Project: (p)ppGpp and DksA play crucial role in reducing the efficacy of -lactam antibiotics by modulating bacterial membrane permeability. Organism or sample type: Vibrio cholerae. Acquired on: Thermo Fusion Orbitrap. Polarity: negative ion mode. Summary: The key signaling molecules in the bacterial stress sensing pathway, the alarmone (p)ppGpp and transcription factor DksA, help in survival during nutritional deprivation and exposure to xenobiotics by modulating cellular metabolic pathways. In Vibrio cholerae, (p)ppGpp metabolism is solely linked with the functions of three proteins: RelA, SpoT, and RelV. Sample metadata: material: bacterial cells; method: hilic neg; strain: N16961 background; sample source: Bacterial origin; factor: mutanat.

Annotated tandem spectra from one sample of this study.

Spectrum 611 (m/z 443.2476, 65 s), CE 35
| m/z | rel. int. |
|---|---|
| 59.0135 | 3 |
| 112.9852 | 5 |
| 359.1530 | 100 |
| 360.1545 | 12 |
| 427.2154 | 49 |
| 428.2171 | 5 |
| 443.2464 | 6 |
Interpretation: Formula C23H40O6S ([M-H]-), rings plus double bonds: 4. No structure assigned.
Peak formulas, by exact mass: 359.1530 C17H27O6S- (loss of C6H12); 427.2154 C22H35O6S- (loss of CH4); 443.2464 precursor

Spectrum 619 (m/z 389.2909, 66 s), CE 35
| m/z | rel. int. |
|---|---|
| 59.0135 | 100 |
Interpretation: Composition C21H41O6-; not identified further.
Peak formulas, by exact mass: 59.0135 C2H3O2-

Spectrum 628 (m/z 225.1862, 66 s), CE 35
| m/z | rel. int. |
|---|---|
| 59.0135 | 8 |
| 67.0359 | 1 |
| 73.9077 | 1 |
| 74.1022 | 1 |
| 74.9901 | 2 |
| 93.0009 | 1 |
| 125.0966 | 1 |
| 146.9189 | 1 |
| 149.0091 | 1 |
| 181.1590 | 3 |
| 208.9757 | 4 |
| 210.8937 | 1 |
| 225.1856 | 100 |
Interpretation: Composition C14H25O2-; not identified further. Class: Fatty Acyls. May be an in-source fragment.
Peak formulas, by exact mass: 59.0135 C2H3O2-; 125.0966 C8H13O-; 181.1590 C12H21O- (loss of C2H4O); 225.1856 precursor

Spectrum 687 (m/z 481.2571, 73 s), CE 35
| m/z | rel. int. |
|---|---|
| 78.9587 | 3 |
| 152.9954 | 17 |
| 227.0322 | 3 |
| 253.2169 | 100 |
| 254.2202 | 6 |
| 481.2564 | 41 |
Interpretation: Level 3: LPG 16:1 | C22H43O9P | [M-H]-.
Peak formulas, by exact mass: 152.9954 C3H6O5P-; 253.2169 C16H29O2-; 481.2564 precursor

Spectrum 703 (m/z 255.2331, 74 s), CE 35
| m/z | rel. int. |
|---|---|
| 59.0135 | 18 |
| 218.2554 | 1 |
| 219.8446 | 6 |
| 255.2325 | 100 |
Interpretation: Composition C16H31O2-; not identified further. May be an in-source fragment.
Peak formulas, by exact mass: 59.0135 C2H3O2-; 255.2325 precursor

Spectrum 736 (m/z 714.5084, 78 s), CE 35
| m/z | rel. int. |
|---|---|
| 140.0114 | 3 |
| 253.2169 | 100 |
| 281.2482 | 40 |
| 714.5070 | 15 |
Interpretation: [M-H]- of PE 16:1_18:1, C39H74NO8P (rule-based lipid annotation). Double-bond positions are not determined.
Peak formulas, by exact mass: 253.2169 C16H29O2-; 281.2482 C18H33O2-; 714.5070 precursor

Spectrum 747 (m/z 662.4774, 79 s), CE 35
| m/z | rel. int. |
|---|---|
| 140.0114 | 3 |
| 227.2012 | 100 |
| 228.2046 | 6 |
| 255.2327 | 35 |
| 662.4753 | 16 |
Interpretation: Lipid: PE 14:0_16:0 (C35H70NO8P, [M-H]-).
Peak formulas, by exact mass: 227.2012 C14H27O2-; 255.2327 C16H31O2-; 662.4753 precursor

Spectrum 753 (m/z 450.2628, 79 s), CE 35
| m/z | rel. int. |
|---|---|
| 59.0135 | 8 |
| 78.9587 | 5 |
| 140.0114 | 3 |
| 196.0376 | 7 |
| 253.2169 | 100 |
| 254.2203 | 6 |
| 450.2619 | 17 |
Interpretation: lysophosphatidylethanolamine; LPE 16:1; C21H42NO7P; [M-H]-.
Peak formulas, by exact mass: 59.0135 C2H3O2-; 78.9587 O3P-; 196.0376 C5H11NO5P-; 253.2169 C16H29O2-; 450.2619 precursor

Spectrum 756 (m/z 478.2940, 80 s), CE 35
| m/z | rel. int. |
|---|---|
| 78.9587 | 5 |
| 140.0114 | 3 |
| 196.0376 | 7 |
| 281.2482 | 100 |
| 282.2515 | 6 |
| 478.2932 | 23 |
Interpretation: lysophosphatidylethanolamine; LPE 18:1; C23H46NO7P; [M-H]-.
Peak formulas, by exact mass: 78.9587 O3P-; 196.0376 C5H11NO5P-; 281.2482 C18H33O2-; 478.2932 precursor

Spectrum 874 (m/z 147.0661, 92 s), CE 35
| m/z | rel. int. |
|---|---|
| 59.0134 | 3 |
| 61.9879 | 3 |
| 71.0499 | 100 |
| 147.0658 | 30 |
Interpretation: Composition C6H11O4-; not identified further.
Peak formulas, by exact mass: 71.0499 C4H7O- (loss of C2H4O3); 147.0658 precursor

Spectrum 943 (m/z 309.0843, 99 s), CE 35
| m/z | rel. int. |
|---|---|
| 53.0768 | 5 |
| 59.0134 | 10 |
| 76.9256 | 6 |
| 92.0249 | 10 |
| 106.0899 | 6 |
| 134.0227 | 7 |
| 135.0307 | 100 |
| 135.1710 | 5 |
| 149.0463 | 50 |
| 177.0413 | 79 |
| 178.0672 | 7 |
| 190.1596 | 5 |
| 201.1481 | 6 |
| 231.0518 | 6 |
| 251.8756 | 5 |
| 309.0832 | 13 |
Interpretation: C12H13N4O6-; most likely C12H14N4O6 as [M-H]-. No structure assigned.
Peak formulas, by exact mass: 59.0134 C2H3O2-; 92.0249 C4H2N3-; 135.0307 C5H3N4O-; 149.0463 C6H5N4O-; 177.0413 C7H5N4O2-; 231.0518 C10H7N4O3- (loss of C2H6O3); 309.0832 precursor
Ranked candidates for C12H14N4O6 [M-H]-: CC(=O)OCC1OC(n2cnc3c(=O)[nH]cnc32)C(O)C1O: 22%; something else: 78%

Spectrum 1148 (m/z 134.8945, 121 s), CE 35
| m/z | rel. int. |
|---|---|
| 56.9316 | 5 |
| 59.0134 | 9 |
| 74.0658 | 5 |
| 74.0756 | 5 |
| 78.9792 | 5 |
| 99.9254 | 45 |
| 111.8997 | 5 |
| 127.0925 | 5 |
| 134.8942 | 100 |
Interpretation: Unknown.
